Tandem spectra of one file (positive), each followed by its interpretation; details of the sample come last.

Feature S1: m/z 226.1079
55.0548 , 0.04 C4H7+ / 70.0655 , 0.05 C4H8N+ / 72.0811 , 0.02 C4H10N+ / 82.0654 , 0.09 C5H8N+ / 83.0494 , 0.01 C5H7O+ / 84.0446 , 0.03 C4H6NO+ / 84.0810 , 0.03 C5H10N+ / 86.0967 , 0.05 C5H12N+ / 100.0759 , 0.03 C5H10NO+ / 101.0600 , 0.03 C5H9O2+ / 110.0716 , 0.03 / 114.0667 , 0.01 / 116.0710 , 0.02 C5H10NO2+ / 120.0813 , 0.04 C8H10N+ / 126.0555 , 0.15 C6H8NO2+ / 127.0395 , 0.06 C6H7O3+ (loss of C5H9NO) / 129.1027 , 0.02 / 133.0324 , 0.01 / 136.0764 , 0.03 C8H10NO+ (loss of C3H6O3) / 138.0556 , 0.01 C7H8NO2+ (loss of C4H8O2) / 138.0920 , 0.01 C8H12NO+ (loss of C3H4O3) / 139.0397 , 0.06 C7H7O3+ (loss of C4H9NO) / 149.0713 , 0.01 / 154.0503 , 0.03 C7H8NO3+ (loss of C4H8O) / 156.0770 , 0.01 / 166.0867 , 0.04 C9H12NO2+ (loss of C2H4O2) / 175.1196 , 0.01 / 180.1138 , 0.04 / 182.0456 , 0.02 C8H8NO4+ (loss of C3H8) / 182.0820 , 0.02 C9H12NO3+ (loss of C2H4O) / 200.0563 , 0.01 / 208.0976 , 0.09 C11H14NO3+ (loss of H2O) / 209.0928 , 0.02 / 209.1015 , 0.01 / 210.1241 , 0.02 / 226.1078 , 1.00 precursor
Result: Ion C11H16NO4+, likely [M+H]+ of C11H15NO4; structure open. RT = 41 s

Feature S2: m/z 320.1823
56.0501 , 0.07 C3H6N+ / 60.0449 , 0.20 C2H6NO+ / 70.0656 , 0.27 C4H8N+ / 72.0812 , 0.21 C4H10N+ / 74.0604 , 0.26 C3H8NO+ / 84.0446 , 0.07 C4H6NO+ / 84.0811 , 0.15 C5H10N+ / 86.0967 , 0.94 C5H12N+ / 98.0603 , 0.27 C5H8NO+ / 104.0532 , 0.15 / 110.0717 , 0.12 C5H8N3+ / 116.0711 , 1.00 C5H10NO2+ / 129.1028 , 0.09 C6H13N2O+ / 130.0658 , 0.09 C9H8N+ / 132.0815 , 0.09 C9H10N+ / 132.1026 , 0.23 C6H14NO2+ / 143.0821 , 0.63 C6H11N2O2+ / 144.0811 , 0.14 C10H10N+ / 157.1339 , 0.07 C8H17N2O+ / 159.0920 , 0.36 C10H11N2+ / 161.0924 , 0.64 C6H13N2O3+ / 169.1340 , 0.24 C9H17N2O+ / 170.0605 , 0.11 C11H8NO+ / 171.0769 , 0.10 C7H11N2O3+ / 173.1291 , 0.09 C8H17N2O2+ / 175.1195 , 0.06 / 189.0878 , 0.64 C7H13N2O4+ / 190.0912 , 0.06 / 197.1295 , 0.09 C10H17N2O2+ / 207.0805 , 0.09 / 217.1374 , 0.13 / 233.1502 , 0.13 C10H21N2O4+ (loss of C3H5NO2) / 243.1344 , 0.09 C11H19N2O4+ (loss of C2H7NO2) / 261.0856 , 0.07 / 302.1717 , 0.17 C13H24N3O5+ (loss of H2O) / 303.0982 , 0.16
Result: Ion C13H26N3O6+, likely [M+H]+ of C13H25N3O6; structure open. RT = 48 s.
Possible structures for C13H25N3O6 [M+H]+ (probability): Ser-Thr-Ile, CCC(C)C(NC(=O)C(NC(=O)C(N)CO)C(C)O)C(=O)O 0.11; Ser-Thr-Leu, CC(C)CC(NC(=O)C(NC(=O)C(N)CO)C(C)O)C(=O)O 0.09; other 0.80

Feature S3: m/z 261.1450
56.0500 , 0.02 / 70.0655 , 0.04 / 72.0812 , 0.05 C4H10N+ / 83.0606 , 0.08 C4H7N2+ / 84.0446 , 0.65 C4H6NO+ / 84.0810 , 0.07 C5H10N+ / 85.0480 , 0.03 / 86.0966 , 1.00 C5H12N+ / 87.1000 , 0.07 / 101.0712 , 0.03 / 102.0552 , 0.14 C4H8NO2+ / 114.0666 , 0.03 / 120.0812 , 0.04 / 129.0664 , 0.10 C5H9N2O2+ / 129.1027 , 0.03 / 132.1025 , 0.79 C6H14NO2+ / 133.1058 , 0.06 / 141.0665 , 0.07 C6H9N2O2+ / 143.1185 , 0.04 C7H15N2O+ / 147.1134 , 0.02 / 162.0764 , 0.02 / 196.1453 , 0.02 / 197.1294 , 0.77 C10H17N2O2+ (loss of CH2O2 + H2O) / 198.1329 , 0.11 / 225.1238 , 0.06 C11H17N2O3+ (loss of 2 H2O) / 242.1503 , 0.13 / 243.1344 , 0.54 C11H19N2O4+ (loss of H2O) / 244.1379 , 0.08
Result: Ion C11H21N2O5+, likely [M+H]+ of C11H20N2O5; structure open. RT = 41 s.
Possible structures for C11H20N2O5 [M+H]+ (probability): glutamylisoleucine, CCC(C)C(NC(=O)C(N)CCC(=O)O)C(=O)O 0.43; Glu-Leu, CC(C)CC(NC(=O)C(N)CCC(=O)O)C(=O)O 0.03; gamma-Glu-Ile, CCC(C)C(NC(=O)CCC(N)C(=O)O)C(=O)O 0.03; other 0.51

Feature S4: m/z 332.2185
60.0449 , 0.02 / 69.0703 , 0.02 / 70.0655 , 0.02 / 72.0811 , 0.31 C4H10N+ / 84.0446 , 0.04 C4H6NO+ / 84.0810 , 0.03 / 86.0966 , 1.00 C5H12N+ / 87.1000 , 0.06 / 90.0551 , 0.07 C3H8NO2+ / 102.0552 , 0.04 / 120.0660 , 0.02 / 129.1027 , 0.02 / 130.0869 , 0.03 / 157.1338 , 0.06 C8H17N2O+ / 173.1290 , 0.02 / 185.1656 , 0.45 C10H21N2O+ / 186.1690 , 0.05 / 187.1448 , 0.02 / 197.1294 , 0.04 / 201.0879 , 0.09 C8H13N2O4+ / 213.1604 , 0.12 C11H21N2O2+ / 215.1394 , 0.16 C10H19N2O3+ / 233.1500 , 0.02 / 243.1343 , 0.07 C11H19N2O4+ (loss of C4H11NO)
Result: Ion C15H30N3O5+, likely [M+H]+ of C15H29N3O5; structure open. RT = 40 s.
Possible structures for C15H29N3O5 [M+H]+ (probability): Leu-Val-Thr, CC(C)CC(N)C(=O)NC(C(=O)NC(C(=O)O)C(C)O)C(C)C 0.09; Ile-Val-Thr, CCC(C)C(N)C(=O)NC(C(=O)NC(C(=O)O)C(C)O)C(C)C 0.03; other 0.88

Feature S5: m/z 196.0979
70.0655 , 0.05 / 72.0811 , 0.03 / 84.0446 , 0.02 / 84.0810 , 0.09 / 86.0966 , 0.04 / 91.0544 , 0.06 C7H7+ / 96.0446 , 0.03 / 113.9641 , 0.02 / 119.0496 , 0.18 C8H7O+ (loss of C2H7NO2) / 120.0813 , 0.14 / 129.1028 , 0.04 / 130.0869 , 0.03 / 136.0764 , 1.00 C8H10NO+ (loss of C2H4O2) / 137.0604 , 0.47 C8H9O2+ (loss of C2H5NO) / 137.0796 , 0.09 / 138.0636 , 0.04 / 147.0446 , 0.13 C9H7O2+ (loss of CH7NO) / 147.1133 , 0.02 / 179.0709 , 0.26 C10H11O3+ (loss of NH3) / 180.0740 , 0.03 / 196.0978 , 0.18 precursor
Result: [M+H]+ of C10H13NO3. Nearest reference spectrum Tyrosine methyl ester, COC(=O)C(N)Cc1ccc(O)cc1; the fit is partial, so an isomer is as likely. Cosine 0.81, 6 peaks. RT = 39 s

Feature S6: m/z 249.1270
55.0548 , 0.03 C4H7+ / 56.0501 , 0.38 C3H6N+ / 61.0112 , 0.10 C2H5S+ / 70.0655 , 0.10 C4H8N+ / 72.0812 , 0.54 C4H10N+ valine immonium / 73.0845 , 0.03 / 74.0604 , 0.09 C3H8NO+ / 84.0446 , 0.04 C4H6NO+ / 84.0810 , 0.09 C5H10N+ / 86.0967 , 0.20 C5H12N+ / 104.0531 , 1.00 C4H10NS+ / 105.0565 , 0.05 / 106.0490 , 0.04 / 110.0717 , 0.05 / 114.0667 , 0.14 / 116.0710 , 0.04 / 118.0867 , 0.05 C5H12NO2+ / 127.0872 , 0.02 C6H11N2O+ / 129.1028 , 0.05 C6H13N2O+ / 137.0464 , 0.06 / 150.0588 , 0.10 / 155.1183 , 0.03 C8H15N2O+ (loss of C2H6O2S) / 156.0770 , 0.02 / 158.1001 , 0.03 C8H16NS+ (loss of C2H5NO3) / 164.0746 , 0.02 / 175.1195 , 0.04 / 201.1243 , 0.12 C9H17N2O3+ (loss of CH4S) / 203.1221 , 0.04 C9H19N2OS+ (loss of CH2O2) / 249.1260 , 0.08 precursor
Result: Putatively met-val (C10H20N2O3S, [M+H]+): CSCCC(N)C(=O)NC(C(=O)O)C(C)C. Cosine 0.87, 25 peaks. RT = 43 s

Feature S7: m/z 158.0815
55.0548 , 0.06 C4H7+ / 56.9654 , 0.06 / 57.0341 , 0.18 C3H5O+ / 60.0813 , 0.12 C3H10N+ (loss of C4H2O3) / 69.0703 , 0.07 C5H9+ (loss of C2H3NO3) / 70.0656 , 0.58 C4H8N+ (loss of C3H4O3) / 72.0448 , 0.05 C3H6NO+ (loss of C4H6O2) / 72.0812 , 0.40 C4H10N+ (loss of C3H2O3) / 72.9375 , 0.08 / 84.0447 , 0.21 C4H6NO+ (loss of C3H6O2) / 84.0810 , 0.40 C5H10N+ (loss of C2H2O3) / 86.0603 , 0.06 C4H8NO+ (loss of C3H4O2) / 86.0967 , 0.88 C5H12N+ (loss of C2O3) / 87.1000 , 0.09 / 95.0858 , 0.06 / 98.0603 , 0.28 C5H8NO+ (loss of C2H4O2) / 100.0759 , 0.51 C5H10NO+ (loss of C2H2O2) / 101.0600 , 0.21 C5H9O2+ (loss of C2H3NO) / 112.0761 , 0.92 C6H10NO+ (loss of CH2O2) / 112.1125 , 0.29 / 113.0713 , 0.24 / 113.0794 , 0.06 / 113.9641 , 0.13 / 114.0554 , 0.11 C5H8NO2+ (loss of C2H4O) / 114.0918 , 0.06 C6H12NO+ (loss of CO2) / 114.1282 , 0.16 / 116.0711 , 0.10 C5H10NO2+ (loss of C2H2O) / 118.0867 , 0.06 / 125.0031 , 0.08 / 129.1028 , 0.08 / 130.0869 , 0.14 C6H12NO2+ (loss of CO) / 131.9749 , 0.06 / 140.0713 , 0.54 C7H10NO2+ (loss of H2O) / 142.0869 , 0.08 / 142.1233 , 0.36 / 158.0816 , 1.00 precursor
Result: Ion C7H12NO3+, likely [M+H]+ of C7H11NO3; structure open. RT = 36 s.
Possible structures for C7H11NO3 [M+H]+ (probability): 2-[[(E)-pent-2-enoyl]amino]acetic acid, CCC=CC(=O)NCC(=O)O (in silico) 0.06; N-acetylproline, CC(=O)N1CCCC1C(=O)O 0.05; 4-imino-5-oxoheptanoic acid, CCC(=O)C(=N)CCC(=O)O 0.04; other 0.85

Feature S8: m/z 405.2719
70.0655 , 0.10 C4H8N+ / 72.0812 , 0.17 C4H10N+ / 74.0604 , 0.14 C3H8NO+ / 84.0446 , 0.05 C4H6NO+ / 84.0810 , 0.11 C5H10N+ / 86.0967 , 1.00 C5H12N+ / 87.0555 , 0.04 C3H7N2O+ / 87.1000 , 0.06 / 101.0712 , 0.07 C4H9N2O+ / 110.0716 , 0.14 C5H8N3+ / 120.0660 , 0.09 C4H10NO3+ / 120.0812 , 0.07 C8H10N+ / 129.1028 , 0.09 C6H13N2O+ / 130.0505 , 0.05 C5H8NO3+ / 130.0869 , 0.06 C6H12NO2+ / 132.1025 , 0.40 C6H14NO2+ / 136.0764 , 0.14 C8H10NO+ / 143.1185 , 0.14 C7H15N2O+ / 147.1133 , 0.05 C6H15N2O2+ / 157.1339 , 0.14 C8H17N2O+ / 171.1133 , 0.04 / 173.0927 , 0.10 C7H13N2O3+ / 173.1291 , 0.09 C8H17N2O2+ / 185.1293 , 0.04 C9H17N2O2+ / 186.1132 , 0.15 C9H16NO3+ / 187.1449 , 0.38 C9H19N2O2+ / 188.1485 , 0.04 / 189.1240 , 0.06 C8H17N2O3+ / 191.1033 , 0.06 C7H15N2O4+ / 201.1243 , 0.06 C9H17N2O3+ / 203.1398 , 0.47 C9H19N2O3+ / 204.1238 , 0.06 C9H18NO4+ / 204.1434 , 0.04 / 215.1395 , 0.16 C10H19N2O3+ / 217.0823 , 0.07 C8H13N2O5+ / 235.0928 , 0.05 C8H15N2O6+
Result: The ion is C18H37N4O6+. RT = 40 s.
Possible structures for C9H18N2O3 [2M+H]+ (probability): Ala-Leu, CC(C)CC(NC(=O)C(C)N)C(=O)O 0.30; Ala-Ile, CCC(C)C(NC(=O)C(C)N)C(=O)O 0.19; other 0.51

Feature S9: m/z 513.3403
70.0655 , 0.87 C4H8N+ / 72.0812 , 0.54 C4H10N+ / 74.0604 , 0.05 C3H8NO+ / 84.0447 , 0.05 C4H6NO+ / 84.0810 , 0.37 C5H10N+ / 86.0967 , 0.66 C5H12N+ / 101.1077 , 0.05 C5H13N2+ / 110.0716 , 0.11 C5H8N3+ / 112.0873 , 0.04 C5H10N3+ / 116.0710 , 0.34 C5H10NO2+ / 127.0871 , 0.59 C6H11N2O+ / 129.1028 , 0.40 C6H13N2O+ / 130.0869 , 0.24 C6H12NO2+ / 136.0765 , 0.06 C8H10NO+ / 143.1185 , 0.05 C7H15N2O+ / 147.1134 , 0.34 C6H15N2O2+ / 155.0819 , 0.42 C7H11N2O2+ / 156.0774 , 0.04 C6H10N3O2+ / 156.0851 , 0.05 / 158.0926 , 0.04 C6H12N3O2+ / 173.0927 , 0.06 C7H13N2O3+ / 175.1196 , 0.05 C6H15N4O2+ / 182.0821 , 0.04 C9H12NO3+ / 185.1657 , 0.29 C10H21N2O+ / 186.1692 , 0.04 / 213.1604 , 0.11 C11H21N2O2+ / 226.1555 , 0.19 C11H20N3O2+ / 229.1552 , 0.17 C11H21N2O3+ / 244.1661 , 0.51 C11H22N3O3+ / 245.1693 , 0.06 / 283.1772 , 0.07 C13H23N4O3+ / 301.1876 , 0.87 C13H25N4O4+ / 302.1912 , 0.11 / 324.1899 , 0.04 C11H26N5O6+ / 414.2713 , 0.12 C19H36N5O5+ (loss of C5H9NO) / 513.3423 , 1.00 precursor
Result: Ion C24H45N6O6+, likely [M+H]+ of C24H44N6O6; structure open. Class: Polypeptides. RT = 47 s

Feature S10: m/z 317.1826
70.0656 , 0.16 C4H8N+ / 72.0812 , 0.33 C4H10N+ / 75.0557 , 0.19 C2H7N2O+ / 84.0446 , 0.08 C4H6NO+ / 84.0810 , 0.07 C5H10N+ / 86.0966 , 1.00 C5H12N+ / 87.1000 , 0.04 / 102.0552 , 0.03 / 114.0666 , 0.03 / 116.0710 , 0.07 C5H10NO2+ / 120.0813 , 0.03 / 129.0664 , 0.09 C5H9N2O2+ / 129.1028 , 0.06 C6H13N2O+ / 130.0505 , 0.03 / 130.0869 , 0.04 C6H12NO2+ / 141.0665 , 0.04 C6H9N2O2+ / 141.1029 , 0.06 C7H13N2O+ / 143.1185 , 0.15 C7H15N2O+ / 145.0865 , 0.04 C7H13O3+ / 148.0610 , 0.07 C5H10NO4+ / 152.0347 , 0.05 C7H6NO3+ / 157.1339 , 0.06 C8H17N2O+ / 169.0612 , 0.13 C7H9N2O3+ / 171.1133 , 0.04 C8H15N2O2+ / 171.1496 , 0.05 C9H19N2O+ / 183.1136 , 0.06 C9H15N2O2+ / 185.1656 , 0.18 C10H21N2O+ / 186.0881 , 0.12 C7H12N3O3+ / 189.1241 , 0.03 / 197.1294 , 0.06 C10H17N2O2+ / 200.1404 , 0.08 C9H18N3O2+ / 201.1244 , 0.23 C9H17N2O3+ / 205.0826 , 0.03 / 213.1605 , 0.06 C11H21N2O2+ / 229.1188 , 0.05 C10H17N2O4+ (loss of C3H8N2O) / 243.1344 , 0.04
Result: Ion C13H25N4O5+, likely [M+H]+ of C13H24N4O5; structure open. RT = 39 s

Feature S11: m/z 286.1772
55.0549 , 0.03 / 56.0501 , 0.03 / 60.0450 , 0.04 / 60.0562 , 0.05 / 69.0703 , 0.04 C5H9+ / 70.0656 , 0.40 C4H8N+ / 72.0812 , 0.76 C4H10N+ / 74.0604 , 0.06 C3H8NO+ / 84.0447 , 0.07 C4H6NO+ / 84.0811 , 0.29 C5H10N+ / 86.0967 , 1.00 C5H12N+ / 87.1000 , 0.04 / 102.0553 , 0.03 / 105.0339 , 0.04 / 110.0717 , 0.04 C5H8N3+ / 112.0873 , 0.04 / 115.0871 , 0.03 / 116.0711 , 0.47 C5H10NO2+ / 117.0743 , 0.03 / 120.0813 , 0.04 / 129.1028 , 0.13 C6H13N2O+ / 130.0869 , 0.20 C6H12NO2+ / 143.1185 , 0.26 C7H15N2O+ / 147.1134 , 0.13 C6H15N2O2+ / 158.0928 , 0.07 C6H12N3O2+ / 171.1133 , 0.06 C8H15N2O2+ / 171.1497 , 0.07 C9H19N2O+ / 173.0928 , 0.16 C7H13N2O3+ / 173.1291 , 0.04 C8H17N2O2+ / 175.1196 , 0.22 / 185.1657 , 0.23 C10H21N2O+ / 189.1243 , 0.05 C8H17N2O3+ (loss of C5H7NO) / 199.1815 , 0.04 / 201.1245 , 0.04 C9H17N2O3+ (loss of C4H7NO) / 213.1606 , 0.08 C11H21N2O2+ (loss of C2H3NO2) / 286.1760 , 0.03 precursor
Result: Ion C13H24N3O4+, likely [M+H]+ of C13H23N3O4; structure open. RT = 49 s.
Possible structures for C13H23N3O4 [M+H]+ (probability): Ala-Val-Pro, CC(N)C(=O)NC(C(=O)N1CCCC1C(=O)O)C(C)C 0.30; other 0.70

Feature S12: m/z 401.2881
60.0562 , 0.10 / 70.0655 , 0.39 C4H8N+ / 72.0812 , 0.59 C4H10N+ / 84.0447 , 0.07 C4H6NO+ / 84.0811 , 0.15 C5H10N+ / 86.0967 , 1.00 C5H12N+ / 87.1000 , 0.04 / 88.0395 , 0.05 / 110.0717 , 0.09 C5H8N3+ / 112.0873 , 0.05 C5H10N3+ / 115.0871 , 0.07 C5H11N2O+ / 116.0711 , 0.19 C5H10NO2+ / 120.0813 , 0.06 C8H10N+ / 129.1028 , 0.14 C6H13N2O+ / 130.0505 , 0.05 C5H8NO3+ / 130.0869 , 0.05 C6H12NO2+ / 133.0614 , 0.04 / 143.1185 , 0.09 / 147.0770 , 0.05 / 147.1133 , 0.04 C6H15N2O2+ / 156.0771 , 0.17 C6H10N3O2+ / 156.1135 , 0.09 C7H14N3O+ / 157.1339 , 0.06 / 158.0928 , 0.13 C6H12N3O2+ / 171.1133 , 0.06 / 175.1196 , 0.68 C6H15N4O2+ / 176.1230 , 0.05 / 185.1293 , 0.05 / 185.1657 , 0.09 / 187.1086 , 0.05 C8H15N2O3+ / 199.1815 , 0.18 C11H23N2O+ / 215.1395 , 0.05 / 217.1187 , 0.05 / 227.1760 , 0.05 C12H23N2O2+ / 271.1770 , 0.09 C12H23N4O3+ / 401.2879 , 0.70 precursor
Result: Level 3: C18H36N6O4 | [M+H]+ | leucylisoleucylarginine or isomer | CCC(C)C(NC(=O)C(N)CC(C)C)C(=O)NC(CCCN=C(N)N)C(=O)O Ambiguous: leucylleucylarginine (CC(C)CC(N)C(=O)NC(CC(C)C)C(=O)NC(CCCN=C(N)N)C(=O)O) fits too. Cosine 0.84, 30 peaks. RT = 35 s

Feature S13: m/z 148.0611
56.0501 , 0.11 C3H6N+ (loss of C2H4O4) / 61.0112 , 0.03 / 79.0546 , 0.02 / 84.0447 , 1.00 C4H6NO+ (loss of CH2O2 + H2O) / 84.0810 , 0.48 / 85.0286 , 0.03 / 85.0480 , 0.05 / 85.0843 , 0.05 / 102.0553 , 0.36 C4H8NO2+ (loss of CH2O2) / 103.0545 , 0.06 / 104.0531 , 0.11 / 107.0494 , 0.03 / 130.0506 , 0.26 C5H8NO3+ (loss of H2O) / 130.0869 , 0.17 / 133.0324 , 0.07 / 148.0610 , 0.06 precursor
Result: The ion is C5H10NO4+. RT = 38 s

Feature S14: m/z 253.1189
60.0450 , 0.67 C2H6NO+ / 70.0656 , 0.03 C4H8N+ / 72.0812 , 0.03 C4H10N+ / 84.0811 , 0.06 C5H10N+ / 86.0967 , 0.05 C5H12N+ / 87.0555 , 0.04 C3H7N2O+ / 110.0717 , 0.03 / 120.0813 , 0.89 C8H10N+ phenylalanine immonium / 121.0846 , 0.08 / 129.1028 , 0.03 C6H13N2O+ / 136.0625 , 0.04 / 136.0764 , 0.03 C8H10NO+ / 140.0349 , 0.03 / 144.0814 , 0.02 C10H10N+ / 148.1127 , 0.03 / 149.0602 , 0.02 C9H9O2+ / 162.0917 , 0.05 C10H12NO+ (loss of C2H5NO3) / 166.0868 , 1.00 C9H12NO2+ (loss of C3H5NO2) / 167.0900 , 0.10 / 207.1136 , 0.22 C11H15N2O2+ (loss of CH2O2) / 208.1171 , 0.03 / 235.1082 , 0.05 C12H15N2O3+ (loss of H2O) / 253.1187 , 0.15 precursor
Result: C12H16N2O4, seen as [M+H]+. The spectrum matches Ser-phe, NC(CO)C(=O)NC(Cc1ccccc1)C(=O)O (MSI level 2). Regioisomers cannot be ruled out by MS2. RT = 49 s

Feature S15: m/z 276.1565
55.0548 , 0.04 / 56.0501 , 0.03 / 60.0450 , 0.35 C2H6NO+ / 70.0656 , 0.18 C4H8N+ / 72.0448 , 0.03 / 72.0812 , 0.36 C4H10N+ / 74.0605 , 0.03 / 84.0447 , 0.10 C4H6NO+ / 84.0811 , 0.27 C5H10N+ / 86.0967 , 1.00 C5H12N+ / 87.1000 , 0.08 / 88.0394 , 0.03 / 89.0711 , 0.04 / 91.0544 , 0.03 / 99.0556 , 0.04 C4H7N2O+ / 100.0759 , 0.24 C5H10NO+ / 102.0553 , 0.04 C4H8NO2+ / 110.0717 , 0.10 C5H8N3+ / 116.0711 , 0.04 C5H10NO2+ / 117.0663 , 0.30 C4H9N2O2+ / 118.0867 , 0.28 C5H12NO2+ / 120.0813 , 0.22 C8H10N+ / 129.1028 , 0.16 C6H13N2O+ / 130.0869 , 0.08 C6H12NO2+ / 132.1026 , 0.56 C6H14NO2+ / 136.0765 , 0.10 C8H10NO+ / 143.1185 , 0.24 C7H15N2O+ / 144.1218 , 0.03 / 145.0614 , 0.32 C5H9N2O3+ / 147.1133 , 0.04 C6H15N2O2+ / 156.0772 , 0.05 C6H10N3O2+ / 171.1131 , 0.03 / 173.1291 , 0.06 C8H17N2O2+ / 175.1195 , 0.05 / 189.1242 , 0.31 C8H17N2O3+ (loss of C3H5NO2) / 259.1448 , 0.07
Result: Ion C11H22N3O5+, likely [M+H]+ of C11H21N3O5; structure open. Class: Carboxylic acids and derivatives. RT = 47 s.
Possible structures for C11H21N3O5 [M+H]+ (probability): Ser-Gly-Leu, CC(C)CC(NC(=O)CNC(=O)C(N)CO)C(=O)O 0.45; Ser-Gly-Ile, CCC(C)C(NC(=O)CNC(=O)C(N)CO)C(=O)O 0.05; other 0.50

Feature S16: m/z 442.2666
70.0656 , 0.80 C4H8N+ / 71.0689 , 0.03 / 72.0812 , 0.08 C4H10N+ / 84.0810 , 0.02 / 86.0967 , 0.20 C5H12N+ / 110.0716 , 0.02 / 116.0711 , 0.06 C5H10NO2+ / 129.1028 , 0.02 / 133.0614 , 0.10 C4H9N2O3+ / 175.1198 , 0.02 / 185.1657 , 0.08 C10H21N2O+ / 213.0878 , 0.12 C9H13N2O4+ / 213.1604 , 0.03 / 229.1552 , 0.02 / 230.1141 , 1.00 C9H16N3O4+ / 231.1178 , 0.10 / 245.1137 , 0.07 C10H17N2O5+ / 255.1456 , 0.02
Result: Ion C20H36N5O6+, likely [M+H]+ of C20H35N5O6; structure open. RT = 46 s.
Possible structures for C20H35N5O6 [M+H]+ (probability): CC(C)CC(N)C(=O)NC(C(=O)N1CCCC1C(=O)NC(CC(N)=O)C(=O)O)C(C)C (in silico) 0.07; CCC(C)C(N)C(=O)NC(C(=O)N1CCCC1C(=O)NC(CC(N)=O)C(=O)O)C(C)C (in silico) 0.04; other 0.89

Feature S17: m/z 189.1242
55.0548 , 0.02 / 69.0704 , 0.02 / 70.0656 , 0.03 / 72.0812 , 0.38 C4H10N+ / 74.0604 , 0.04 / 75.0557 , 0.03 / 84.0447 , 0.03 / 84.0811 , 0.09 C5H10N+ / 86.0967 , 1.00 C5H12N+ / 87.1000 , 0.06 / 88.9528 , 0.03 / 100.0760 , 0.02 / 102.0552 , 0.03 / 105.9633 , 0.03 / 107.0495 , 0.02 / 118.0867 , 0.04 / 120.0813 , 0.06 / 121.9667 , 0.05 / 126.0920 , 0.02 / 129.0551 , 0.02 / 129.1028 , 0.10 C6H13N2O+ (loss of C2H4O2) / 130.0506 , 0.04 C5H8NO3+ (loss of C3H9N) / 130.0659 , 0.02 / 130.0869 , 0.06 C6H12NO2+ (loss of C2H5NO) / 132.1026 , 0.55 C6H14NO2+ (loss of C2H3NO) / 133.1060 , 0.04 / 137.0603 , 0.03 / 143.1185 , 0.36 C7H15N2O+ (loss of CH2O2) / 144.1026 , 0.04 / 144.1219 , 0.03 / 146.0607 , 0.09 / 156.0897 , 0.03 / 162.0553 , 0.14 / 167.9775 , 0.03 / 189.1241 , 0.04 precursor
Result: The ion is C8H17N2O3+. RT = 49 s

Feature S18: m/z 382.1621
60.0449 , 0.09 C2H6NO+ / 70.0656 , 0.11 C4H8N+ / 72.0812 , 0.14 C4H10N+ / 74.0604 , 0.08 C3H8NO+ / 84.0447 , 0.07 C4H6NO+ / 84.0811 , 0.14 C5H10N+ / 86.0967 , 0.60 C5H12N+ / 101.0713 , 0.04 / 102.0553 , 0.11 C4H8NO2+ / 110.0717 , 0.14 C5H8N3+ / 116.0711 , 0.04 C5H10NO2+ / 120.0813 , 1.00 C8H10N+ / 121.0846 , 0.09 / 129.1028 , 0.06 C6H13N2O+ / 130.0506 , 0.07 C5H8NO3+ / 130.0869 , 0.07 C6H12NO2+ / 136.0764 , 0.86 C8H10NO+ / 137.0798 , 0.08 / 148.0610 , 0.25 C5H10NO4+ / 156.0771 , 0.12 C6H10N3O2+ / 162.0917 , 0.13 C10H12NO+ / 170.0431 , 0.04 / 170.0930 , 0.05 C7H12N3O2+ / 173.0928 , 0.07 C7H13N2O3+ / 176.1077 , 0.09 C11H14NO+ / 201.0881 , 0.04 C8H13N2O4+ / 207.1136 , 0.24 C11H15N2O2+ / 217.0822 , 0.06 C8H13N2O5+ / 221.1290 , 0.19 C12H17N2O2+ / 235.0931 , 0.27 C8H15N2O6+ / 235.1083 , 0.13 C12H15N2O3+ / 235.1446 , 0.08 C13H19N2O2+ / 249.1244 , 0.06 C13H17N2O3+ / 249.1603 , 0.31 C14H21N2O2+ / 250.1638 , 0.06 / 277.1553 , 0.05 C15H21N2O3+
Result: Ion C17H24N3O7+, likely [M+H]+ of C17H23N3O7; structure open. RT = 48 s

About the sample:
Organism or sample type: Mus musculus
Mass spectrometer: Q-Exactive
Preparation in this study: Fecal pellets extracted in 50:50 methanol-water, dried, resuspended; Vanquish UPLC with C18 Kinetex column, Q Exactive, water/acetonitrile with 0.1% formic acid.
Material: feces
Dataset: assorted dataset
Tags: hypoxia atherosclerosis sleep apnea
